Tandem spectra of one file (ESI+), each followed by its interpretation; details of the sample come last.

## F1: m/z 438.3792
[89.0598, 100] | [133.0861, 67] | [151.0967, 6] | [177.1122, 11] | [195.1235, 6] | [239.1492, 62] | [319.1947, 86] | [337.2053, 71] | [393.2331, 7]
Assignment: Ion C23H52NO6+, likely [M+NH4]+ of C23H48O6; structure open. (p = 0.97). Elutes at 7.3 min.
Ranked candidates for C23H48O6 [M+NH4]+: 2-[2-[2-[2-(2-tridecoxyethoxy)ethoxy]ethoxy]ethoxy]ethanol, CCCCCCCCCCCCCOCCOCCOCCOCCOCCO, p=0.14; CCCCCCCCCCCC(C)OCCOCCOCCOCCOCCO (in silico), p=0.09; CCCCCCCC(CCCCC)OCCOCCOCCOCCOCCO, p=0.03; none of these, p=0.74
Assigned peaks: 239.1492 = C10H23O6+ (C13H29N lost); 195.1235 = C8H19O5+; 151.0967 = C6H15O4+

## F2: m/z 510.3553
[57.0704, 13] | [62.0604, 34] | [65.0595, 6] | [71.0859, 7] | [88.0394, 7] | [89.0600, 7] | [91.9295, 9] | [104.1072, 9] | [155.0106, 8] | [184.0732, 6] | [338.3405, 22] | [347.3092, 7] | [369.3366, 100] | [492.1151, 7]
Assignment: Composition C25H53NO7P+; not identified further. Class: Glycerophospholipids. (p = 1.00). Elutes at 7.3 min.
Assigned peaks: 369.3366 = C23H45O3+ (C2H8NO4P lost); 184.0732 = C5H15NO4P+; 155.0106 = C3H8O5P+; 104.1072 = C5H14NO+; 88.0394 = C3H6NO2+; 71.0859 = C5H11+; 62.0604 = C2H8NO+; 57.0704 = C4H9+

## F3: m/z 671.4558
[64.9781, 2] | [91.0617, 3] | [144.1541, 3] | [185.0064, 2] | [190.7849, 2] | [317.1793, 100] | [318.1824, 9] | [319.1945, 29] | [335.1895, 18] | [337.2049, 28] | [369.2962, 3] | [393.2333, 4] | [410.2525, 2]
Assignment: No annotation. Elutes at 7.3 min.

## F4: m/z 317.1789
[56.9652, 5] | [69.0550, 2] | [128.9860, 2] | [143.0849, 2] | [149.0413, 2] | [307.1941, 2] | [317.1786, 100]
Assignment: Not annotated. Elutes at 7.3 min.

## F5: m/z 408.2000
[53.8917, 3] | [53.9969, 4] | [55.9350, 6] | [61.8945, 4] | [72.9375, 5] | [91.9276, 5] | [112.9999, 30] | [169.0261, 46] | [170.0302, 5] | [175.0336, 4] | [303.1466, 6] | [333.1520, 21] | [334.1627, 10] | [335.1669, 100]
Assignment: Unknown. Elutes at 7.4 min.

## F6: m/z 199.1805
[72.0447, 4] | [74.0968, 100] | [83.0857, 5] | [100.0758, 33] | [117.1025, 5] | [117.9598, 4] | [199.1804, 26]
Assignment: Ion C11H23N2O+, likely [M+H]+ of C11H22N2O; structure open. Class: Organic carbonic acids and derivatives. (p = 0.96). Elutes at 7.4 min.
Ranked candidates for C11H22N2O [M+H]+: 3-cyclohexyl-1,1-diethylurea, CCN(CC)C(=O)NC1CCCCC1, p=0.20; none of these, p=0.80
Assigned peaks: 199.1804 = C11H23N2O+ precursor; 117.1025 = C5H13N2O+ (C6H10 lost); 100.0758 = C5H10NO+ (C6H13N lost); 83.0857 = C6H11+ (C5H12N2O lost); 74.0968 = C4H12N+ (C7H11NO lost); 72.0447 = C3H6NO+ (C8H17N lost)

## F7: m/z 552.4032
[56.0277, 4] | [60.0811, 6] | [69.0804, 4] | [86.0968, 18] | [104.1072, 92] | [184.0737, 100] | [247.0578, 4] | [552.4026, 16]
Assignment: LPC 20:0, C28H58NO7P, [M+H]+; lysophosphatidylcholine by its class-specific fragments. Elutes at 7.4 min.
Assigned peaks: 552.4026 = C28H59NO7P+ precursor; 184.0737 = C5H15NO4P+; 104.1072 = C5H14NO+; 86.0968 = C5H12N+; 60.0811 = C3H10N+

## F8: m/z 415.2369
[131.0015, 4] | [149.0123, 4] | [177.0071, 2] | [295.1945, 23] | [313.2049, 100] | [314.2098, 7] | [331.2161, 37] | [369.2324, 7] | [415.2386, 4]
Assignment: No confident match or formula. Elutes at 7.5 min.

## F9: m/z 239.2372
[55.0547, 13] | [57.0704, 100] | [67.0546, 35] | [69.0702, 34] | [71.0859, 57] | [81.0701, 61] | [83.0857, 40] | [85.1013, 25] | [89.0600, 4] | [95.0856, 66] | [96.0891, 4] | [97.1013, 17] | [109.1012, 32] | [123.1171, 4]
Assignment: Composition C16H31O+; not identified further. Class: Fatty Acyls. (p = 1.00). Elutes at 7.5 min.
Assigned peaks: 109.1012 = C8H13+ (C8H18O lost); 97.1013 = C7H13+ (C9H18O lost); 95.0856 = C7H11+ (C9H20O lost); 85.1013 = C6H13+ (C10H18O lost); 83.0857 = C6H11+ (C10H20O lost); 81.0701 = C6H9+ (C10H22O lost); 71.0859 = C5H11+ (C11H20O lost); 69.0702 = C5H9+ (C11H22O lost); 67.0546 = C5H7+ (C11H24O lost); 57.0704 = C4H9+ (C12H22O lost); 55.0547 = C4H7+ (C12H24O lost)

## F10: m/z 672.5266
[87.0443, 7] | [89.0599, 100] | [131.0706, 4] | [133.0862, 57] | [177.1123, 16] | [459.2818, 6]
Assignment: Ion C34H74NO11+, likely [M+NH4]+ of C34H70O11; structure open. Class: Organooxygen compounds. (p = 0.92). Elutes at 7.5 min.
Ranked candidates for C34H70O11 [M+NH4]+: CCCCCCCCCCCCCCOCCOCCOCCOCCOCCOCCOCCOCCOCCOCCO, p=0.28; CCCCCCCCCCCCC(C)OCCOCCOCCOCCOCCOCCOCCOCCOCCOCCO (in silico), p=0.05; none of these, p=0.67
Assigned peaks: 459.2818 = C20H43O11+; 177.1123 = C8H17O4+; 133.0862 = C6H13O3+; 89.0599 = C4H9O2+; 87.0443 = C4H7O2+

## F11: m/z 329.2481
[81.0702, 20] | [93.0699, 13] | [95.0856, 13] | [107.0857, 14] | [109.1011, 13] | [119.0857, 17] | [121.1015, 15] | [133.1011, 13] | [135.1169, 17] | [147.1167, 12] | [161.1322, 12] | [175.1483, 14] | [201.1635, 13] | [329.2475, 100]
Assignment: Composition C22H33O2+; not identified further. Class: Fatty Acyls. (p = 1.00). Elutes at 7.6 min.
Assigned peaks: 329.2475 = C22H33O2+ precursor; 201.1635 = C15H21+ (C7H12O2 lost); 175.1483 = C13H19+ (C9H14O2 lost); 161.1322 = C12H17+ (C10H16O2 lost); 147.1167 = C11H15+ (C11H18O2 lost); 135.1169 = C10H15+ (C12H18O2 lost); 133.1011 = C10H13+ (C12H20O2 lost); 121.1015 = C9H13+; 119.0857 = C9H11+; 109.1011 = C8H13+; 107.0857 = C8H11+; 95.0856 = C7H11+; 93.0699 = C7H9+; 81.0702 = C6H9+

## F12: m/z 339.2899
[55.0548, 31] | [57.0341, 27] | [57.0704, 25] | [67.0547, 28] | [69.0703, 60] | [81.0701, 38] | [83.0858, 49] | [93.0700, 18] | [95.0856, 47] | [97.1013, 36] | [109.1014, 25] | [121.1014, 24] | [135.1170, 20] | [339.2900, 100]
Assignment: Composition C21H39O3+; not identified further. (p = 1.00). Elutes at 7.6 min.
Assigned peaks: 339.2900 = C21H39O3+ precursor; 135.1170 = C10H15+; 121.1014 = C9H13+; 109.1014 = C8H13+; 97.1013 = C7H13+; 95.0856 = C7H11+; 93.0700 = C7H9+; 83.0858 = C6H11+; 81.0701 = C6H9+; 69.0703 = C5H9+; 67.0547 = C5H7+; 57.0704 = C4H9+; 57.0341 = C3H5O+; 55.0548 = C4H7+

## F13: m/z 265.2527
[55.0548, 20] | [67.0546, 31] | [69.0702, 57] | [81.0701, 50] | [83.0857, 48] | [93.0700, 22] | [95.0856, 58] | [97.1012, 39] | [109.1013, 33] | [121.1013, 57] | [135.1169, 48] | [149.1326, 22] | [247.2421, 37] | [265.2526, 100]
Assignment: Composition C18H33O+; not identified further. Class: Fatty Acyls. (p = 1.00). Elutes at 7.6 min.
Assigned peaks: 265.2526 = C18H33O+ precursor; 247.2421 = C18H31+ (H2O lost); 149.1326 = C11H17+ (C7H16O lost); 135.1169 = C10H15+ (C8H18O lost); 121.1013 = C9H13+ (C9H20O lost); 109.1013 = C8H13+ (C10H20O lost); 97.1012 = C7H13+ (C11H20O lost); 95.0856 = C7H11+ (C11H22O lost); 93.0700 = C7H9+ (C11H24O lost); 83.0857 = C6H11+ (C12H22O lost); 81.0701 = C6H9+ (C12H24O lost); 69.0702 = C5H9+ (C13H24O lost); 67.0546 = C5H7+ (C13H26O lost); 55.0548 = C4H7+

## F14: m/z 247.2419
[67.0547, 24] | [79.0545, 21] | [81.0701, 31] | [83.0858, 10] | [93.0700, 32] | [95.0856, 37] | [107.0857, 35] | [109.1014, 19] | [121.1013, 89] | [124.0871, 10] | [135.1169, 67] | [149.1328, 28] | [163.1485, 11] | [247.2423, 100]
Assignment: Composition C18H31+; not identified further. (p = 1.00). Elutes at 7.7 min.
Assigned peaks: 247.2423 = C18H31+ precursor; 163.1485 = C12H19+ (C6H12 lost); 149.1328 = C11H17+ (C7H14 lost); 135.1169 = C10H15+ (C8H16 lost); 121.1013 = C9H13+ (C9H18 lost); 109.1014 = C8H13+ (C10H18 lost); 107.0857 = C8H11+ (C10H20 lost); 95.0856 = C7H11+ (C11H20 lost); 93.0700 = C7H9+ (C11H22 lost); 83.0858 = C6H11+ (C12H20 lost); 81.0701 = C6H9+ (C12H22 lost); 79.0545 = C6H7+ (C12H24 lost); 67.0547 = C5H7+ (C13H24 lost)

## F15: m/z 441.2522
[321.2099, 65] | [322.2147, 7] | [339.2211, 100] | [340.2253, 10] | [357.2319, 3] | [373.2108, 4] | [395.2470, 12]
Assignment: Unknown. Elutes at 7.7 min.

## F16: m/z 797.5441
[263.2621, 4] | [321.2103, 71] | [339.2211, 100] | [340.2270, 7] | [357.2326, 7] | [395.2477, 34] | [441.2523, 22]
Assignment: No annotation. Elutes at 7.7 min.

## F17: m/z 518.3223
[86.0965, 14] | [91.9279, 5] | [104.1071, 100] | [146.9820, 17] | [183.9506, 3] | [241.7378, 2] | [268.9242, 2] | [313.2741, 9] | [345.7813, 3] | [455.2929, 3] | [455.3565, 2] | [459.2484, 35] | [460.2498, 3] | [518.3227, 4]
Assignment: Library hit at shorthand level: LPC 16:0 | C24H50NO7P | [M+Na]+. The spectrum gives chain length, not branching or attachment site. (lysophosphatidylcholine). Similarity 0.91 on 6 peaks. Elutes at 7.7 min.
Assigned peaks: 518.3227 = C24H50NNaO7P+ precursor; 459.2484 = C21H41NaO7P+ (C3H9N lost); 313.2741 = C19H37O3+; 146.9820 = C2H5NaO4P+; 104.1071 = C5H14NO+; 86.0965 = C5H12N+

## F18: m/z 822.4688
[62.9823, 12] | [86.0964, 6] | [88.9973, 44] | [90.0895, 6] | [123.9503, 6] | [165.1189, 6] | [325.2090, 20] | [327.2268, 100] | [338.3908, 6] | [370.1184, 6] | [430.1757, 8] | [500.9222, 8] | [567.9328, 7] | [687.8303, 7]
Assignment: No confident match or formula. Elutes at 7.7 min.

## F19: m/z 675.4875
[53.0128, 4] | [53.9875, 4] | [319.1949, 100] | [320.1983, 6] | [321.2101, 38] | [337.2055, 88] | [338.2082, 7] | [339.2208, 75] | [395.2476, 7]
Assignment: Unknown. Elutes at 7.7 min.

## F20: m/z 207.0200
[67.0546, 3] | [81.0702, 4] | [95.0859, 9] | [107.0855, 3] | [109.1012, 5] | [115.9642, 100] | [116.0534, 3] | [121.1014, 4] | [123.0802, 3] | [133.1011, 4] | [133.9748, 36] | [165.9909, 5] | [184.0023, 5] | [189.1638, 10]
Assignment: Unassigned. Elutes at 7.7 min.

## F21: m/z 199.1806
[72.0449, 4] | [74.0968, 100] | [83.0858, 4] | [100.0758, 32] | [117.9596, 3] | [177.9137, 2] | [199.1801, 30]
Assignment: Ion C11H23N2O+, likely [M+H]+ of C11H22N2O; structure open. Class: Organic carbonic acids and derivatives. (p = 0.96). Elutes at 7.9 min.
Ranked candidates for C11H22N2O [M+H]+: 3-cyclohexyl-1,1-diethylurea, CCN(CC)C(=O)NC1CCCCC1, p=0.20; none of these, p=0.80
Assigned peaks: 199.1801 = C11H23N2O+ precursor; 100.0758 = C5H10NO+ (C6H13N lost); 74.0968 = C4H12N+ (C7H11NO lost)

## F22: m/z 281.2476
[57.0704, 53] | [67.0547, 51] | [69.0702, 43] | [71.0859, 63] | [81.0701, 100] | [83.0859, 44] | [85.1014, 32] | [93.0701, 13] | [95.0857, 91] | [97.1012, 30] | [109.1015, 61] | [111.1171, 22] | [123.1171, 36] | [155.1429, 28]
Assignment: Composition C18H33O2+; not identified further. (p = 1.00). Elutes at 8.0 min.
Assigned peaks: 155.1429 = C10H19O+ (C8H14O lost); 123.1171 = C9H15+ (C9H18O2 lost); 111.1171 = C8H15+ (C10H18O2 lost); 109.1015 = C8H13+ (C10H20O2 lost); 97.1012 = C7H13+ (C11H20O2 lost); 95.0857 = C7H11+ (C11H22O2 lost); 93.0701 = C7H9+ (C11H24O2 lost); 85.1014 = C6H13+ (C12H20O2 lost); 83.0859 = C6H11+ (C12H22O2 lost); 81.0701 = C6H9+; 71.0859 = C5H11+; 69.0702 = C5H9+; 67.0547 = C5H7+; 57.0704 = C4H9+

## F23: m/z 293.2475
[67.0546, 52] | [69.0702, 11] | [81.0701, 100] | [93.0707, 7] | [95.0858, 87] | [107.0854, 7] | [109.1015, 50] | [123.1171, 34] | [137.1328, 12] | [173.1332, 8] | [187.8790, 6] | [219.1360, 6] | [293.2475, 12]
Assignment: Composition C19H33O2+; not identified further. Class: Fatty Acyls. (p = 1.00). Elutes at 8.3 min.
Assigned peaks: 293.2475 = C19H33O2+ precursor; 137.1328 = C10H17+ (C9H16O2 lost); 123.1171 = C9H15+ (C10H18O2 lost); 109.1015 = C8H13+ (C11H20O2 lost); 107.0854 = C8H11+ (C11H22O2 lost); 95.0858 = C7H11+ (C12H22O2 lost); 93.0707 = C7H9+; 81.0701 = C6H9+; 69.0702 = C5H9+; 67.0546 = C5H7+

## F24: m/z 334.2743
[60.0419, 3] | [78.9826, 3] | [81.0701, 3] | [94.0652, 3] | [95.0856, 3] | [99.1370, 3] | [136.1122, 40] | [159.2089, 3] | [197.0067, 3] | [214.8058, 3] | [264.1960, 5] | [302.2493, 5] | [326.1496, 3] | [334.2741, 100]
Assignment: Composition C21H36NO2+; not identified further. (p = 1.00). Elutes at 8.3 min.
Assigned peaks: 334.2741 = C21H36NO2+ precursor; 302.2493 = C20H32NO+ (CH4O lost); 264.1960 = C16H26NO2+ (C5H10 lost); 136.1122 = C9H14N+ (C12H22O2 lost); 95.0856 = C7H11+; 94.0652 = C6H8N+; 81.0701 = C6H9+

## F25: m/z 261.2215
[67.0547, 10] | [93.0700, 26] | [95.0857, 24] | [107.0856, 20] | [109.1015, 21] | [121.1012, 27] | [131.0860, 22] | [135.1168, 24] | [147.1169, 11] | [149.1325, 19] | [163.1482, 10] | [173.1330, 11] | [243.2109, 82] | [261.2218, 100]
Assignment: Composition C18H29O+; not identified further. Class: Fatty Acyls. (p = 1.00). Elutes at 8.3 min.
Assigned peaks: 261.2218 = C18H29O+ precursor; 243.2109 = C18H27+ (H2O lost); 173.1330 = C13H17+ (C5H12O lost); 163.1482 = C12H19+ (C6H10O lost); 149.1325 = C11H17+ (C7H12O lost); 147.1169 = C11H15+ (C7H14O lost); 135.1168 = C10H15+ (C8H14O lost); 131.0860 = C10H11+ (C8H18O lost); 121.1012 = C9H13+ (C9H16O lost); 109.1015 = C8H13+ (C10H16O lost); 107.0856 = C8H11+ (C10H18O lost); 95.0857 = C7H11+ (C11H18O lost); 93.0700 = C7H9+ (C11H20O lost); 67.0547 = C5H7+ (C13H22O lost)

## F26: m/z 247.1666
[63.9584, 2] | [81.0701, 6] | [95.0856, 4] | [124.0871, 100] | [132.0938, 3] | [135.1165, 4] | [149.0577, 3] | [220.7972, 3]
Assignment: Composition C12H19N6+; not identified further. (p = 0.98). Elutes at 8.6 min.
Assigned peaks: 124.0871 = C6H10N3+ (C6H9N3 lost); 95.0856 = C7H11+ (C5H8N6 lost); 81.0701 = C6H9+ (C6H10N6 lost)

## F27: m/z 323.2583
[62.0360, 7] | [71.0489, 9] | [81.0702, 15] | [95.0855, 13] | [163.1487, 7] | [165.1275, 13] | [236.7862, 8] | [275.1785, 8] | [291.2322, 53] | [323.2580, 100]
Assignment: Composition C20H35O3+; not identified further. Class: Fatty Acyls. (p = 0.98). Elutes at 8.6 min.
Ranked candidates for C20H34O3 [M+H]+: methyl 9-(3-methyl-5-pentylfuran-2-yl)nonanoate, CCCCCc1cc(C)c(CCCCCCCCC(=O)OC)o1 (in silico), p=0.17; methyl 8-(5-hexyl-4-methylfuran-2-yl)octanoate, CCCCCCc1oc(CCCCCCCC(=O)OC)cc1C, p=0.03; none of these, p=0.80
Assigned peaks: 323.2580 = C20H35O3+ precursor; 291.2322 = C19H31O2+ (CH4O lost); 165.1275 = C11H17O+ (C9H18O2 lost); 163.1487 = C12H19+ (C8H16O3 lost); 95.0855 = C7H11+; 81.0702 = C6H9+; 71.0489 = C4H7O+

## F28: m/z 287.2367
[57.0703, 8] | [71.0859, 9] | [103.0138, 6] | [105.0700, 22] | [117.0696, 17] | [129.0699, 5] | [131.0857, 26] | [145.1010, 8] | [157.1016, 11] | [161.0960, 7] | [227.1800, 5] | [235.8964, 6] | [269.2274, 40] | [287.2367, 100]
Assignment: Composition C20H31O+; not identified further. (p = 1.00). Elutes at 8.6 min.
Assigned peaks: 287.2367 = C20H31O+ precursor; 269.2274 = C20H29+ (H2O lost); 227.1800 = C17H23+ (C3H8O lost); 161.0960 = C11H13O+ (C9H18 lost); 157.1016 = C12H13+ (C8H18O lost); 145.1010 = C11H13+ (C9H18O lost); 131.0857 = C10H11+ (C10H20O lost); 129.0699 = C10H9+ (C10H22O lost); 117.0696 = C9H9+ (C11H22O lost); 105.0700 = C8H9+ (C12H22O lost); 71.0859 = C5H11+; 57.0703 = C4H9+

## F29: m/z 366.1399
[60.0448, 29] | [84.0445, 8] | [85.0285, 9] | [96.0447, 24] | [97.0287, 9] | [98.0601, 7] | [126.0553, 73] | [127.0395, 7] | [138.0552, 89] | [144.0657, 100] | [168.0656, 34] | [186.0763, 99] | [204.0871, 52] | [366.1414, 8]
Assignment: Composition C14H24NO10+; not identified further. Class: Organooxygen compounds. (p = 1.00). Elutes at 8.7 min.
Assigned peaks: 366.1414 = C14H24NO10+ precursor; 204.0871 = C8H14NO5+ (C6H10O5 lost); 186.0763 = C8H12NO4+ (C6H12O6 lost); 168.0656 = C8H10NO3+ (C6H14O7 lost); 144.0657 = C6H10NO3+; 138.0552 = C7H8NO2+; 127.0395 = C6H7O3+; 126.0553 = C6H8NO2+; 98.0601 = C5H8NO+; 97.0287 = C5H5O2+; 96.0447 = C5H6NO+; 85.0285 = C4H5O2+; 84.0445 = C4H6NO+; 60.0448 = C2H6NO+

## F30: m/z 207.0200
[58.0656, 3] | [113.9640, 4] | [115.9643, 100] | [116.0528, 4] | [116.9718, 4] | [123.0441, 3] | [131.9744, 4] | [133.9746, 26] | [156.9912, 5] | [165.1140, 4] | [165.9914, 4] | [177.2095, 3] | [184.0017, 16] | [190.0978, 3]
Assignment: Unassigned. Elutes at 8.8 min.

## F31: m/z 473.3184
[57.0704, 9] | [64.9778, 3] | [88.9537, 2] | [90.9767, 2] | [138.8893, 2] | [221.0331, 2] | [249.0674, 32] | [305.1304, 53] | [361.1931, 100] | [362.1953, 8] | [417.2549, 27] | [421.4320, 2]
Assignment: Ion C29H46O3P+, likely [M+H]+ of C29H45O3P; structure open. Class: Benzene and substituted derivatives. (p = 0.92). Elutes at 8.9 min.
Ranked candidates for C29H45O3P [M+H]+: CC(C)(C)c1ccc(OP(C)(=O)Oc2ccc(C(C)(C)C)cc2C(C)(C)C)c(C(C)(C)C)c1, p=0.25; bis(2,4-ditert-butylphenyl) methyl phosphite, COP(Oc1ccc(C(C)(C)C)cc1C(C)(C)C)Oc1ccc(C(C)(C)C)cc1C(C)(C)C, p=0.14; Cc1cc(C(C)(C)C)c(OP(O)Oc2ccc(C(C)(C)C)cc2C(C)(C)C)c(C(C)(C)C)c1, p=0.11; none of these, p=0.50
Assigned peaks: 417.2549 = C25H38O3P+ (C4H8 lost); 361.1931 = C21H30O3P+ (C8H16 lost); 305.1304 = C17H22O3P+ (C12H24 lost); 249.0674 = C13H14O3P+; 57.0704 = C4H9+

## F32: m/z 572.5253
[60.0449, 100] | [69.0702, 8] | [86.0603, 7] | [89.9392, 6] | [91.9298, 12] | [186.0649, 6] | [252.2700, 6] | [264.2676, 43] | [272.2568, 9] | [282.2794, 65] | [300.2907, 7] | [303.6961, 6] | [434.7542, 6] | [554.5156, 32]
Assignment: Ion C34H70NO5+, likely [M+H]+ of C34H69NO5; structure open. Class: Sphingolipids. (p = 0.95). Elutes at 9.0 min.
Assigned peaks: 554.5156 = C34H68NO4+ (H2O lost); 300.2907 = C18H38NO2+; 282.2794 = C18H36NO+; 252.2700 = C17H34N+; 86.0603 = C4H8NO+; 69.0702 = C5H9+; 60.0449 = C2H6NO+

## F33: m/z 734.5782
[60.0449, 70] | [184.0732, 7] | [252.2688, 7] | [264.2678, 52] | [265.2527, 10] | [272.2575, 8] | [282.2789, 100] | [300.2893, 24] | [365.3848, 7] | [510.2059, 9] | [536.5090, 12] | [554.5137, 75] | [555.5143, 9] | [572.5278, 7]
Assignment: Ion C40H80NO10+, likely [M+H]+ of C40H79NO10; structure open. (p = 0.98). Elutes at 9.0 min.
Assigned peaks: 572.5278 = C34H70NO5+ (C6H10O5 lost); 554.5137 = C34H68NO4+ (C6H12O6 lost); 300.2893 = C18H38NO2+; 282.2789 = C18H36NO+; 265.2527 = C18H33O+; 264.2678 = C18H34N+; 252.2688 = C17H34N+; 60.0449 = C2H6NO+

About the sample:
Sample origin: Mus musculus
MS platform: Q Exactive
Study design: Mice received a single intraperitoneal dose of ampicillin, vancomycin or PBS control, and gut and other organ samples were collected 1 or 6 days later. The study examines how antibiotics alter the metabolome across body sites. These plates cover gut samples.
Run details: extract: methanol-water (1:1); material: jejunum; method: reverse phase C18, positive ESI, Q Exactive
Data set: ABX 3D Mouse Plates 1-16
MassIVE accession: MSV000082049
